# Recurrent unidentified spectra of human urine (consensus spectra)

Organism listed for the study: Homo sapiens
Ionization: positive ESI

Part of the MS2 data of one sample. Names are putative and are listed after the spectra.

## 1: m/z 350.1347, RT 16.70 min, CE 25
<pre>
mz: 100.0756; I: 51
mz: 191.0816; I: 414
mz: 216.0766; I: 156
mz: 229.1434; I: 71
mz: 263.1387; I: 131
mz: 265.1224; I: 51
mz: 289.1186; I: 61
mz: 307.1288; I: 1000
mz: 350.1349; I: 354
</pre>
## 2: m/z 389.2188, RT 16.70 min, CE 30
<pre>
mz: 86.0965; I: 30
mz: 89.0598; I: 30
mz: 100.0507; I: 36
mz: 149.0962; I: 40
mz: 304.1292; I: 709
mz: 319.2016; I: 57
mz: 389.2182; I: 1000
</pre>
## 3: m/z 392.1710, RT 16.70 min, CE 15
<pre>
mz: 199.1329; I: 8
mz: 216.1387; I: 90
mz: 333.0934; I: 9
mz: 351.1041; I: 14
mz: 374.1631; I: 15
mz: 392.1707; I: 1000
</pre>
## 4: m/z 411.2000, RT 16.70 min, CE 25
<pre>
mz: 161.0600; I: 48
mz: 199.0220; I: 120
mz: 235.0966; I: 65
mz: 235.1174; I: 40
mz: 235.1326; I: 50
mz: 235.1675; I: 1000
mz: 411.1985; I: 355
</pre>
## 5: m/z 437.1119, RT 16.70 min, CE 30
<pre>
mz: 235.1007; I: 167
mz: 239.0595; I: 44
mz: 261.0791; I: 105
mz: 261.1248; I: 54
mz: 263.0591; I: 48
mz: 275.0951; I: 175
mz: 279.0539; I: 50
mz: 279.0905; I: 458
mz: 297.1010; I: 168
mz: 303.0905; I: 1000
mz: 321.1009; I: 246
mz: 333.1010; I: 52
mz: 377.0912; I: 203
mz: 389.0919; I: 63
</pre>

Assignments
1 (350.1347): Likely formula C16H19N3O6 ([M+H]+, ion C16H20N3O6+). Confidence 0.71.
Peaks:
100.0756 = C5H10NO+
191.0816 = C10H11N2O2+
216.0766 = C11H10N3O2+
263.1387 = C14H19N2O3+ (loss of C2HNO3)
289.1186 = C15H17N2O4+ (loss of CH3NO2)
307.1288 = C15H19N2O5+ (loss of HNCO)
350.1349 = C16H20N3O6+ precursor
2 (389.2188): Likely formula C20H28N4O4 ([M+H]+, ion C20H29N4O4+). Confidence 0.93.
Peaks:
86.0965 = C5H12N+
100.0507 = C3H6N3O+
149.0962 = C10H13O+
304.1292 = C15H18N3O4+ (loss of C5H11N)
319.2016 = C18H27N2O3+ (loss of C2H2N2O)
389.2182 = C20H29N4O4+ precursor
3 (392.1710): Composition C20H26NO7+; not identified further. Confidence 0.96.
Peaks:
199.1329 = C11H19O3+
216.1387 = C14H18NO+
392.1707 = C20H26NO7+ precursor
4 (411.2000): Likely formula C19H32O8 ([M+Na]+, ion C19H32NaO8+). Confidence 0.93.
Peaks:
161.0600 = C10H9O2+
199.0220 = C6H8NaO6+
235.1174 = C10H19O6+
235.1326 = C14H19O3+
235.1675 = C13H24NaO2+
411.1985 = C19H32NaO8+ precursor
5 (437.1119): Level 4: C17H25O11S+.
Peaks:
235.1007 = C10H19O4S+
239.0595 = C8H15O6S+
261.0791 = C11H17O5S+
263.0591 = C10H15O6S+
275.0951 = C12H19O5S+
279.0539 = C10H15O7S+
279.0905 = C11H19O6S+
297.1010 = C11H21O7S+
303.0905 = C13H19O6S+
321.1009 = C13H21O7S+
333.1010 = C14H21O7S+
377.0912 = C15H21O9S+ (loss of C2H4O2)
389.0919 = C16H21O9S+ (loss of CH4O2)
